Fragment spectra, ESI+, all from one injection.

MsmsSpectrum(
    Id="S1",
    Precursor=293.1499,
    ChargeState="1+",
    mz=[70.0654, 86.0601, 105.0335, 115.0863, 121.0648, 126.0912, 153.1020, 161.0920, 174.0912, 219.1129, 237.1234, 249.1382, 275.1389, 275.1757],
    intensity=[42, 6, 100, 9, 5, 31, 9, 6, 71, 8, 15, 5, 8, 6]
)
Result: Ion C15H21N2O4+, likely [M+H]+ of C15H20N2O4; structure open. tR 172 s.
Peak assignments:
- 275.1389 = C15H19N2O3+ (loss of H2O)
- 237.1234 = C12H17N2O3+ (loss of C3H4O)
- 219.1129 = C12H15N2O2+ (loss of C3H6O2)
- 174.0912 = C11H12NO+
- 161.0920 = C6H13N2O3+
- 153.1020 = C8H13N2O+
- 126.0912 = C7H12NO+
- 121.0648 = C8H9O+
- 115.0863 = C5H11N2O+
- 105.0335 = C7H5O+
- 86.0601 = C4H8NO+
- 70.0654 = C4H8N+
Candidates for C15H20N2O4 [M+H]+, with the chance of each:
- 17% 2-benzamido-5-(propanoylamino)pentanoic acid, CCC(=O)NCCCC(NC(=O)c1ccccc1)C(=O)O
- 14% CCC(=O)NC(CCCNC(=O)c1ccccc1)C(=O)O (in silico)
- 69% not listed

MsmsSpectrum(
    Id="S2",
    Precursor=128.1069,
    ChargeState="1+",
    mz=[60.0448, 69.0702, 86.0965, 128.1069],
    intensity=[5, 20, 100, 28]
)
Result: Ion formula C7H14NO+; adduct and structure open. Possibly formed in the source. tR 133 s.
Peak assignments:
- 128.1069 = C7H14NO+ (precursor)
- 86.0965 = C5H12N+ (loss of C2H2O)
- 69.0702 = C5H9+ (loss of C2H5NO)
- 60.0448 = C2H6NO+ (loss of C5H8)

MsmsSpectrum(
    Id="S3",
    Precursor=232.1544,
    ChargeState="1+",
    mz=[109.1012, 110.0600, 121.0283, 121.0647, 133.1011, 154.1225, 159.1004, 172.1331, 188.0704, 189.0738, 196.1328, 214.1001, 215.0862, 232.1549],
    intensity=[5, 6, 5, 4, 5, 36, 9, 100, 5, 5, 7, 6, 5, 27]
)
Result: Ion formula C11H22NO4+; adduct and structure open. tR 134 s.
Peak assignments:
- 232.1549 = C11H22NO4+ (precursor)
- 196.1328 = C11H18NO2+ (loss of 2 H2O)
- 172.1331 = C9H18NO2+ (loss of C2H4O2)
- 154.1225 = C9H16NO+ (loss of C2H6O3)
- 133.1011 = C10H13+ (loss of CH9NO4)
- 121.0647 = C8H9O+
- 121.0283 = C7H5O2+
- 110.0600 = C6H8NO+
- 109.1012 = C8H13+

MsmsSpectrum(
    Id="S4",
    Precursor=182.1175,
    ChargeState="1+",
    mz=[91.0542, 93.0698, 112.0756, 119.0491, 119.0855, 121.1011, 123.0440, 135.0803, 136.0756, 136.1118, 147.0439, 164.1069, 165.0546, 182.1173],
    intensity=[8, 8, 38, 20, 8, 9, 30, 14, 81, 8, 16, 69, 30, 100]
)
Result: Ion C10H16NO2+, likely [M+H]+ of C10H15NO2; structure open. tR 157 s.
Peak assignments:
- 182.1173 = C10H16NO2+ (precursor)
- 164.1069 = C10H14NO+ (loss of H2O)
- 136.1118 = C9H14N+ (loss of CH2O2)
- 136.0756 = C8H10NO+ (loss of C2H6O)
- 135.0803 = C9H11O+ (loss of CH5NO)
- 123.0440 = C7H7O2+ (loss of C3H9N)
- 119.0855 = C9H11+ (loss of CH5NO2)
- 119.0491 = C8H7O+ (loss of C2H9NO)
- 112.0756 = C6H10NO+ (loss of C4H6O)
- 93.0698 = C7H9+ (loss of C3H7NO2)
- 91.0542 = C7H7+ (loss of C3H9NO2)
Candidates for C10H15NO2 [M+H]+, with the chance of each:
- 18% Etilefrine, CCNCC(O)c1cccc(O)c1
- 82% not listed

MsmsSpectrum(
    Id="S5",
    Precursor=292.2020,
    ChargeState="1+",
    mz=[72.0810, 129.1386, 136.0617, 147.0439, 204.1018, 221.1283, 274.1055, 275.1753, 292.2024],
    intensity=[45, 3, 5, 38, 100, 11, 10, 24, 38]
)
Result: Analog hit: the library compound | NCCCCNCCCNC(=O)C=Cc1ccccc1 | [M+H]+ | delta +15.9949 | +O. Formula C16H25N3O2, [M+H]+. Suggests an extra oxygen (hydroxylated or oxidized form). The link is tentative. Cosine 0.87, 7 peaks. tR 183 s.
Peak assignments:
- 292.2024 = C16H26N3O2+ (precursor)
- 275.1753 = C16H23N2O2+ (loss of NH3)
- 221.1283 = C12H17N2O2+ (loss of C4H9N)
- 204.1018 = C12H14NO2+ (loss of C4H12N2)
- 147.0439 = C9H7O2+
- 72.0810 = C4H10N+

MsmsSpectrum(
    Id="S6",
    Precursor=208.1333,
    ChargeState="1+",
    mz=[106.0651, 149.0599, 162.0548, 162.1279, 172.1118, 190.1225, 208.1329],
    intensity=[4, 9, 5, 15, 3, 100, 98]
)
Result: Ion formula C12H18NO2+; adduct and structure open. tR 110 s.
Peak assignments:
- 208.1329 = C12H18NO2+ (precursor)
- 190.1225 = C12H16NO+ (loss of H2O)
- 162.1279 = C11H16N+ (loss of CH2O2)
- 149.0599 = C9H9O2+ (loss of C3H9N)

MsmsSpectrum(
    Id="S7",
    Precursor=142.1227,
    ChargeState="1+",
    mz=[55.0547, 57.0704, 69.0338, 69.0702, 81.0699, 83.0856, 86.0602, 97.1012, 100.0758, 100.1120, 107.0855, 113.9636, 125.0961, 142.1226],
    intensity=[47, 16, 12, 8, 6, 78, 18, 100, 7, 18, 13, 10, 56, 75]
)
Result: Ion formula C8H16NO+; adduct and structure open. tR 156 s.
Peak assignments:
- 142.1226 = C8H16NO+ (precursor)
- 125.0961 = C8H13O+ (loss of NH3)
- 107.0855 = C8H11+ (loss of H2O + NH3)
- 100.1120 = C6H14N+ (loss of C2H2O)
- 100.0758 = C5H10NO+ (loss of C3H6)
- 97.1012 = C7H13+ (loss of CH3NO)
- 86.0602 = C4H8NO+ (loss of C4H8)
- 83.0856 = C6H11+ (loss of C2H5NO)
- 81.0699 = C6H9+ (loss of C2H7NO)
- 69.0702 = C5H9+ (loss of C3H7NO)
- 69.0338 = C4H5O+ (loss of C4H11N)
- 57.0704 = C4H9+ (loss of C4H7NO)
- 55.0547 = C4H7+ (loss of C4H9NO)

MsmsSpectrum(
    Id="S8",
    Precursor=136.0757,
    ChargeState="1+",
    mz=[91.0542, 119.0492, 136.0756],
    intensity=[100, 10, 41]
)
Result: Ion formula C8H10NO+; adduct and structure open. Likely class: Benzene and substituted derivatives. tR 115 s.
Peak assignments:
- 136.0756 = C8H10NO+ (precursor)
- 119.0492 = C8H7O+ (loss of NH3)
- 91.0542 = C7H7+ (loss of CH3NO)

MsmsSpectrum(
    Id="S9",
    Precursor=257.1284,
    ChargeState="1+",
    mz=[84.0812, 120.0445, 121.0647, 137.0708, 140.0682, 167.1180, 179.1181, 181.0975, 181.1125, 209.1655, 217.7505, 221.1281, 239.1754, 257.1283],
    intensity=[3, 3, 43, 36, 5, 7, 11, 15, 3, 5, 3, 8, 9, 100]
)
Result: Best ion formula, uncertain: C15H17N2O2+. tR 125 s.
Peak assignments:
- 257.1283 = C15H17N2O2+ (precursor)
- 181.0975 = C9H13N2O2+ (loss of C6H4)
- 137.0708 = C7H9N2O+
- 121.0647 = C8H9O+
- 120.0445 = C7H6NO+
- 84.0812 = C5H10N+

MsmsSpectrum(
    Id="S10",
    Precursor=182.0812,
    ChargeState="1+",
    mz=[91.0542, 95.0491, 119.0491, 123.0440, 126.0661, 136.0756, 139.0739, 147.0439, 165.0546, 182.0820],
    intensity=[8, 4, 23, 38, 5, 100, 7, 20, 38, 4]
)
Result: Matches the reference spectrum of Tyrosine. Formula C9H11NO3, ion [M+H]+, structure NC(Cc1ccc(O)cc1)C(=O)O. (Organic acids and derivatives / Carboxylic acids and derivatives). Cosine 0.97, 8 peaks. tR 154 s.
Peak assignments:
- 182.0820 = C9H12NO3+ (precursor)
- 165.0546 = C9H9O3+ (loss of NH3)
- 147.0439 = C9H7O2+ (loss of H2O + NH3)
- 136.0756 = C8H10NO+ (loss of CH2O2)
- 123.0440 = C7H7O2+ (loss of C2H5NO)
- 119.0491 = C8H7O+ (loss of CH5NO2)
- 95.0491 = C6H7O+ (loss of C3H5NO2)
- 91.0542 = C7H7+ (loss of C2H5NO3)

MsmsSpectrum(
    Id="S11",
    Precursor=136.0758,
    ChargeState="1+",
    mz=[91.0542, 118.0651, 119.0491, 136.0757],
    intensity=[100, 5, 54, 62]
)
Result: Ion formula C8H10NO+; adduct and structure open. Possibly formed in the source. tR 155 s.
Peak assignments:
- 136.0757 = C8H10NO+ (precursor)
- 119.0491 = C8H7O+ (loss of NH3)
- 118.0651 = C8H8N+ (loss of H2O)
- 91.0542 = C7H7+ (loss of CH3NO)

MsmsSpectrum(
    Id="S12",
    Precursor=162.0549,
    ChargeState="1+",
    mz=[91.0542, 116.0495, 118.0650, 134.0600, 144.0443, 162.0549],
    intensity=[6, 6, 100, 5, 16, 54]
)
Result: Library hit: Indole-3-carboxylic acid; C9H7NO2; [M+H]+; O=C(O)c1c[nH]c2ccccc12. No standard was run, so an isomer is possible. Class: Organoheterocyclic compounds > Indoles and derivatives. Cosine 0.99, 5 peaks. tR 179 s.
Peak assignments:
- 162.0549 = C9H8NO2+ (precursor)
- 144.0443 = C9H6NO+ (loss of H2O)
- 134.0600 = C8H8NO+ (loss of CO)
- 118.0650 = C8H8N+ (loss of CO2)
- 116.0495 = C8H6N+ (loss of CH2O2)
- 91.0542 = C7H7+ (loss of C2HNO2)

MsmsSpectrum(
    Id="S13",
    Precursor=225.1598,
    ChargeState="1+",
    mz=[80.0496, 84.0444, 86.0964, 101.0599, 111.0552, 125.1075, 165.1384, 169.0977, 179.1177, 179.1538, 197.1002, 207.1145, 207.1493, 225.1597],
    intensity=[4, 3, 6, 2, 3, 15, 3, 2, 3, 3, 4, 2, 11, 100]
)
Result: Ion C12H21N2O2+, likely [M+H]+ of C12H20N2O2; structure open. tR 125 s.
Peak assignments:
- 225.1597 = C12H21N2O2+ (precursor)
- 207.1493 = C12H19N2O+ (loss of H2O)
- 179.1538 = C11H19N2+ (loss of CH2O2)
- 179.1177 = C10H15N2O+ (loss of C2H6O)
- 169.0977 = C8H13N2O2+ (loss of C4H8)
- 165.1384 = C10H17N2+ (loss of C2H4O2)
- 125.1075 = C7H13N2+
- 111.0552 = C5H7N2O+
- 101.0599 = C5H9O2+
- 86.0964 = C5H12N+
- 84.0444 = C4H6NO+
- 80.0496 = C5H6N+

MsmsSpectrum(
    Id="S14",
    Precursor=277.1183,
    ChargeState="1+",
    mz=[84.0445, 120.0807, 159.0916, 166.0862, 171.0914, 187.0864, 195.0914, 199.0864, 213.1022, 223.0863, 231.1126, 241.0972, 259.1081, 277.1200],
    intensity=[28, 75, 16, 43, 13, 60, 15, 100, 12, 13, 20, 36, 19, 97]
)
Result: No annotation. tR 156 s.

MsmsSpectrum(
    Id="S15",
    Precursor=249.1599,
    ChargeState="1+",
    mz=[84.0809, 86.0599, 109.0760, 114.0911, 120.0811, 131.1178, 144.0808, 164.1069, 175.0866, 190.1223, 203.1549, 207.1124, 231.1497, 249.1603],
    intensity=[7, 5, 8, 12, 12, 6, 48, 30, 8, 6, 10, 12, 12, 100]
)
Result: Best ion formula, uncertain: C14H21N2O2+. tR 172 s.
Peak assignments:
- 249.1603 = C14H21N2O2+ (precursor)
- 231.1497 = C14H19N2O+ (loss of H2O)
- 207.1124 = C11H15N2O2+ (loss of C3H6)
- 203.1549 = C13H19N2+ (loss of CH2O2)
- 190.1223 = C12H16NO+ (loss of C2H5NO)
- 175.0866 = C10H11N2O+ (loss of C4H10O)
- 164.1069 = C10H14NO+ (loss of C4H7NO)
- 144.0808 = C10H10N+
- 131.1178 = C6H15N2O+
- 120.0811 = C8H10N+
- 114.0911 = C6H12NO+
- 109.0760 = C6H9N2+
- 86.0599 = C4H8NO+
- 84.0809 = C5H10N+

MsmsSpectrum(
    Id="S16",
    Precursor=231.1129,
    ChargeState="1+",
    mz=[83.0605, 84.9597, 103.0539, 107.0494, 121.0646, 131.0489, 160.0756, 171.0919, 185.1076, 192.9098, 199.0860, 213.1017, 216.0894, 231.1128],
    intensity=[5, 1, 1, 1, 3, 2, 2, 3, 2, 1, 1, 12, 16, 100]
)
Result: Ion formula C13H15N2O2+; adduct and structure open. tR 105 s.
Peak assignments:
- 231.1128 = C13H15N2O2+ (precursor)
- 216.0894 = C12H12N2O2+•
- 213.1017 = C13H13N2O+ (loss of H2O)
- 199.0860 = C12H11N2O+ (loss of CH4O)
- 185.1076 = C12H13N2+ (loss of CH2O2)
- 171.0919 = C11H11N2+ (loss of C2H4O2)
- 160.0756 = C10H10NO+ (loss of C3H5NO)
- 131.0489 = C9H7O+
- 121.0646 = C8H9O+
- 107.0494 = C7H7O+
- 103.0539 = C8H7+
- 83.0605 = C4H7N2+

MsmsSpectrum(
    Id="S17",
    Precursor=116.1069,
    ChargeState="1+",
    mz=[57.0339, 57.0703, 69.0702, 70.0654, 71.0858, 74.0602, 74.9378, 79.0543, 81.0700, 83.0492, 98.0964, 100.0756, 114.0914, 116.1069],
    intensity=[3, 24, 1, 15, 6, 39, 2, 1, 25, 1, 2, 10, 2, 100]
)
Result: Ion formula C6H14NO+; adduct and structure open. tR 132 s.
Peak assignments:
- 116.1069 = C6H14NO+ (precursor)
- 100.0756 = C5H10NO+ (loss of CH4)
- 98.0964 = C6H12N+ (loss of H2O)
- 81.0700 = C6H9+ (loss of H2O + NH3)
- 74.0602 = C3H8NO+ (loss of C3H6)
- 71.0858 = C5H11+ (loss of CH3NO)
- 70.0654 = C4H8N+ (loss of C2H6O)
- 57.0703 = C4H9+ (loss of C2H5NO)
- 57.0339 = C3H5O+ (loss of C3H9N)

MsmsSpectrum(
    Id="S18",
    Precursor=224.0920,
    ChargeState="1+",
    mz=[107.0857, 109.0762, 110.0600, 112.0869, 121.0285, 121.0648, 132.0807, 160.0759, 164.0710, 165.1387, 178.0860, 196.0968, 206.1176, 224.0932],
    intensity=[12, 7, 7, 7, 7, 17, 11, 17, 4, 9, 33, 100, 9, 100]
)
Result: Ion C11H14NO4+, likely [M+H]+ of C11H13NO4; structure open. tR 122 s.
Peak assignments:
- 224.0932 = C11H14NO4+ (precursor)
- 196.0968 = C10H14NO3+ (loss of CO)
- 178.0860 = C10H12NO2+ (loss of CH2O2)
- 164.0710 = C9H10NO2+ (loss of C2H4O2)
- 160.0759 = C10H10NO+ (loss of CH2O2 + H2O)
- 132.0807 = C9H10N+ (loss of C2H4O4)
- 121.0648 = C8H9O+
- 121.0285 = C7H5O2+
- 110.0600 = C6H8NO+
- 107.0857 = C8H11+

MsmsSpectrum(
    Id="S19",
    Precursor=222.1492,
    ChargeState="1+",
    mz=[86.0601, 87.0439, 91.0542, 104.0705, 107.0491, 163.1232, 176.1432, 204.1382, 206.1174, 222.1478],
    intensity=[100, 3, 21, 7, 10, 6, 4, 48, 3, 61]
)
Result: Ion formula C13H20NO2+; adduct and structure open. Likely class: Carboxylic acids and derivatives. tR 167 s.
Peak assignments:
- 222.1478 = C13H20NO2+ (precursor)
- 204.1382 = C13H18NO+ (loss of H2O)
- 176.1432 = C12H18N+ (loss of CH2O2)
- 107.0491 = C7H7O+
- 104.0705 = C4H10NO2+
- 91.0542 = C7H7+
- 86.0601 = C4H8NO+

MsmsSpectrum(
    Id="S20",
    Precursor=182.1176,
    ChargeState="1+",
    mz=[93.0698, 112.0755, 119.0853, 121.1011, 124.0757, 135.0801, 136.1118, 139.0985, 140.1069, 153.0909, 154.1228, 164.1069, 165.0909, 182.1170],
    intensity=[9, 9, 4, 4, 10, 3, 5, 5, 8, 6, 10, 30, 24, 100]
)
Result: Ion formula C10H16NO2+; adduct and structure open. tR 125 s.
Peak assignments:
- 182.1170 = C10H16NO2+ (precursor)
- 165.0909 = C10H13O2+ (loss of NH3)
- 164.1069 = C10H14NO+ (loss of H2O)
- 154.1228 = C9H16NO+ (loss of CO)
- 153.0909 = C9H13O2+ (loss of CH3N)
- 140.1069 = C8H14NO+ (loss of C2H2O)
- 136.1118 = C9H14N+ (loss of CH2O2)
- 135.0801 = C9H11O+ (loss of CH5NO)
- 124.0757 = C7H10NO+ (loss of C3H6O)
- 119.0853 = C9H11+ (loss of CH5NO2)
- 112.0755 = C6H10NO+ (loss of C4H6O)
- 93.0698 = C7H9+ (loss of C3H7NO2)

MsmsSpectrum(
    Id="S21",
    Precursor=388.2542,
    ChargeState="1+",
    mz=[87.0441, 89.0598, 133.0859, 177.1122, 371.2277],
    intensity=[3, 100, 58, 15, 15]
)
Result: Octaethylene glycol, OCCOCCOCCOCCOCCOCCOCCOCCO; C16H34O9, [M+NH4]+. No standard was run. Likely class: Organooxygen compounds. tR 150 s.
Peak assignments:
- 371.2277 = C16H35O9+ (loss of NH3)
- 177.1122 = C8H17O4+ (piece *CCOCCOCCOCCO)
- 133.0859 = C6H13O3+ (piece *CCOCCOCCO)
- 89.0598 = C4H9O2+ (piece *CCOCCO)
Candidates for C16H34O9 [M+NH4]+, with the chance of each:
- 90% Octaethylene glycol, OCCOCCOCCOCCOCCOCCOCCOCCO
- 10% not listed

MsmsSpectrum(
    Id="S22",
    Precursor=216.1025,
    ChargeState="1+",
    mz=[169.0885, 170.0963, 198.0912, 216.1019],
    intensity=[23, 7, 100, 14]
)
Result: Ion C13H14NO2+, likely [M+H]+ of C13H13NO2; structure open. tR 123 s.
Peak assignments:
- 216.1019 = C13H14NO2+ (precursor)
- 198.0912 = C13H12NO+ (loss of H2O)
- 170.0963 = C12H12N+ (loss of CH2O2)
- 169.0885 = C12H11N+•

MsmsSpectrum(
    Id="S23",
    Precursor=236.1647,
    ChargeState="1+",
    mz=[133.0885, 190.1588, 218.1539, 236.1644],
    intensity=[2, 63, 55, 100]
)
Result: Ion C14H22NO2+, likely [M+H]+ of C14H21NO2; structure open. tR 176 s.
Peak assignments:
- 236.1644 = C14H22NO2+ (precursor)
- 218.1539 = C14H20NO+ (loss of H2O)
- 190.1588 = C13H20N+ (loss of CH2O2)

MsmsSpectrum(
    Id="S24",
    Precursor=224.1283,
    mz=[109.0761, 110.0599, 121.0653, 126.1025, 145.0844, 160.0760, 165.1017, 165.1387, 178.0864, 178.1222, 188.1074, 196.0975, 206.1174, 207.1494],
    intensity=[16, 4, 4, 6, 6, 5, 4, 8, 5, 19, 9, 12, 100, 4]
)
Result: Unassigned. tR 130 s.

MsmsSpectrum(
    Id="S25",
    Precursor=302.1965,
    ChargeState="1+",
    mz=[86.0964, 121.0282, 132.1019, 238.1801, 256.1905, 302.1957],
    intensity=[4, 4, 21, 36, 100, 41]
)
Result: Ion C15H28NO5+, likely [M+H]+ of C15H27NO5; structure open. tR 166 s.
Peak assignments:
- 302.1957 = C15H28NO5+ (precursor)
- 256.1905 = C14H26NO3+ (loss of CH2O2)
- 238.1801 = C14H24NO2+ (loss of CH2O2 + H2O)
- 132.1019 = C6H14NO2+
- 121.0282 = C7H5O2+
- 86.0964 = C5H12N+

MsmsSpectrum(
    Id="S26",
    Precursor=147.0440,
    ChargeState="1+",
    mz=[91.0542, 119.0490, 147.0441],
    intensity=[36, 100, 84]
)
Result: Ion formula C9H7O2+; adduct and structure open. tR 159 s.
Peak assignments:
- 147.0441 = C9H7O2+ (precursor)
- 119.0490 = C8H7O+ (loss of CO)
- 91.0542 = C7H7+ (loss of C2O2)

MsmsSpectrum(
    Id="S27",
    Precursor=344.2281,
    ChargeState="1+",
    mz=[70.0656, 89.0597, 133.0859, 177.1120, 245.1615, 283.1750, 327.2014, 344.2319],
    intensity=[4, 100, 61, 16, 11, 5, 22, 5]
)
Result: heptaethylene glycol, OCCOCCOCCOCCOCCOCCOCCO; C14H30O8, [M+NH4]+. No standard was run. tR 136 s.
Peak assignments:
- 344.2319 = C14H34NO8+ (precursor)
- 327.2014 = C14H31O8+ (loss of NH3)
- 283.1750 = C12H27O7+ (piece *OCCOCCOCCOCCOCCOCCO)
- 177.1120 = C8H17O4+ (piece *CCOCCOCCOCCO)
- 133.0859 = C6H13O3+ (piece *CCOCCOCCO)
- 89.0597 = C4H9O2+ (piece *CCOCCO)
Candidates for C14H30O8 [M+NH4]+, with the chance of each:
- 95% heptaethylene glycol, OCCOCCOCCOCCOCCOCCOCCO
- 5% not listed

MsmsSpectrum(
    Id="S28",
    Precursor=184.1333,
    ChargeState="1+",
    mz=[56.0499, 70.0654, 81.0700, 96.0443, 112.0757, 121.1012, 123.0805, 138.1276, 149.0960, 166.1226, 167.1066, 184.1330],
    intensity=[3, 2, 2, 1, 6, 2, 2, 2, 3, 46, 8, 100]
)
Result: Ion C10H18NO2+, likely [M+H]+ of C10H17NO2; structure open. tR 173 s.
Peak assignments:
- 184.1330 = C10H18NO2+ (precursor)
- 167.1066 = C10H15O2+ (loss of NH3)
- 166.1226 = C10H16NO+ (loss of H2O)
- 149.0960 = C10H13O+ (loss of H2O + NH3)
- 138.1276 = C9H16N+ (loss of CH2O2)
- 112.0757 = C6H10NO+ (loss of C4H8O)
- 81.0700 = C6H9+
- 70.0654 = C4H8N+
- 56.0499 = C3H6N+

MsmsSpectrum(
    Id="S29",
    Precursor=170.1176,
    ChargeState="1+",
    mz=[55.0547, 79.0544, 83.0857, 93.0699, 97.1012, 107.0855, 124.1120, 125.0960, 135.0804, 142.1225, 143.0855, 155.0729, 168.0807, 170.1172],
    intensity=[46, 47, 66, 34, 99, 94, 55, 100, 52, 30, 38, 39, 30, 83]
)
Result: Ion formula C9H16NO2+; adduct and structure open. tR 156 s.
Peak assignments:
- 170.1172 = C9H16NO2+ (precursor)
- 142.1225 = C8H16NO+ (loss of CO)
- 135.0804 = C9H11O+ (loss of H2O + NH3)
- 125.0960 = C8H13O+ (loss of CH3NO)
- 124.1120 = C8H14N+ (loss of CH2O2)
- 107.0855 = C8H11+ (loss of CH5NO2)
- 97.1012 = C7H13+ (loss of C2H3NO2)
- 93.0699 = C7H9+ (loss of C2H7NO2)
- 83.0857 = C6H11+ (loss of C3H5NO2)
- 79.0544 = C6H7+ (loss of C3H9NO2)
- 55.0547 = C4H7+
Candidates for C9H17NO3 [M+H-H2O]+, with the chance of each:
- 10% 9-amino-9-oxononanoic acid, NC(=O)CCCCCCCC(=O)O
- 90% not listed

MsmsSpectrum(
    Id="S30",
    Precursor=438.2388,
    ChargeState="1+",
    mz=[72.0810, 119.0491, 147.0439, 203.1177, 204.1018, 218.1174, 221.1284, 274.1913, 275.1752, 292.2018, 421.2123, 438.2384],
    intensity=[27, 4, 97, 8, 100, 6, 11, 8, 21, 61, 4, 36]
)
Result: C25H31N3O4, [M+H]+: Dicoumaroyl Spermidine or an isomer (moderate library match). O=C(C=Cc1ccc(O)cc1)NCCCCNCCCNC(=O)C=Cc1ccc(O)cc1. Belongs to Benzenoids > Benzene and substituted derivatives. tR 182 s.
Peak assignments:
- 438.2384 = C25H32N3O4+ (precursor)
- 421.2123 = C25H29N2O4+ (loss of NH3)
- 292.2018 = C16H26N3O2+
- 275.1752 = C16H23N2O2+
- 274.1913 = C16H24N3O+
- 221.1284 = C12H17N2O2+
- 204.1018 = C12H14NO2+
- 203.1177 = C12H15N2O+
- 147.0439 = C9H7O2+
- 119.0491 = C8H7O+
- 72.0810 = C4H10N+

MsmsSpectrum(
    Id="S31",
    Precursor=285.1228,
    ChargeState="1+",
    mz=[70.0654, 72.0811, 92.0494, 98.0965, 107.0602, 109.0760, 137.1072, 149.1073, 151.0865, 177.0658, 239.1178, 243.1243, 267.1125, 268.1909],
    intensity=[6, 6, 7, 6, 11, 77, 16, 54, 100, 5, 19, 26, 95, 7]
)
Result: Best ion formula, uncertain: C16H17N2O3+. tR 177 s.
Peak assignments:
- 267.1125 = C16H15N2O2+ (loss of H2O)
- 239.1178 = C15H15N2O+ (loss of CH2O2)
- 177.0658 = C9H9N2O2+
- 151.0865 = C8H11N2O+
- 149.1073 = C9H13N2+
- 137.1072 = C8H13N2+
- 109.0760 = C6H9N2+
- 107.0602 = C6H7N2+
- 98.0965 = C6H12N+
- 92.0494 = C6H6N+
- 72.0811 = C4H10N+
- 70.0654 = C4H8N+

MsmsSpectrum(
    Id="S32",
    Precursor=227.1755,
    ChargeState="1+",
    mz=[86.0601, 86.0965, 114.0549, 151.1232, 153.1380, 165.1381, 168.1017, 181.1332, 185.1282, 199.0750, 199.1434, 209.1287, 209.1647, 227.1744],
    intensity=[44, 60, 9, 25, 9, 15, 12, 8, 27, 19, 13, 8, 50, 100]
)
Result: Ion formula C12H23N2O2+; adduct and structure open. tR 110 s.
Peak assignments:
- 227.1744 = C12H23N2O2+ (precursor)
- 209.1647 = C12H21N2O+ (loss of H2O)
- 199.1434 = C10H19N2O2+ (loss of C2H4)
- 185.1282 = C9H17N2O2+ (loss of C3H6)
- 181.1332 = C10H17N2O+ (loss of C2H6O)
- 168.1017 = C9H14NO2+ (loss of C3H9N)
- 165.1381 = C10H17N2+ (loss of C2H6O2)
- 153.1380 = C9H17N2+ (loss of C3H6O2)
- 151.1232 = C9H15N2+ (loss of C3H8O2)
- 114.0549 = C5H8NO2+
- 86.0965 = C5H12N+
- 86.0601 = C4H8NO+

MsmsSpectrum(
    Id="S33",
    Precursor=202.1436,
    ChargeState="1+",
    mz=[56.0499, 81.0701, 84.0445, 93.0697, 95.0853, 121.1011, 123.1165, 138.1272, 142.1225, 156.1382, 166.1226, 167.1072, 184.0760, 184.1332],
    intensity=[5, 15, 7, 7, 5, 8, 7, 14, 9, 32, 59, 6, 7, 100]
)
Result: Ion C10H20NO3+, likely [M+H]+ of C10H19NO3; structure open. tR 102 s.
Peak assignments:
- 184.1332 = C10H18NO2+ (loss of H2O)
- 167.1072 = C10H15O2+ (loss of H2O + NH3)
- 166.1226 = C10H16NO+ (loss of 2 H2O)
- 156.1382 = C9H18NO+ (loss of CH2O2)
- 142.1225 = C8H16NO+ (loss of C2H4O2)
- 138.1272 = C9H16N+ (loss of CH2O2 + H2O)
- 123.1165 = C9H15+ (loss of CH5NO3)
- 95.0853 = C7H11+
- 93.0697 = C7H9+
- 84.0445 = C4H6NO+
- 81.0701 = C6H9+
- 56.0499 = C3H6N+
Candidates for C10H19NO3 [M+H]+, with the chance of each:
- 10% 10-amino-9-oxodecanoic acid, NCC(=O)CCCCCCCC(=O)O
- 90% not listed

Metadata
Source given for the study: environmental samples
Mass spectrometer: Q Exactive
Method: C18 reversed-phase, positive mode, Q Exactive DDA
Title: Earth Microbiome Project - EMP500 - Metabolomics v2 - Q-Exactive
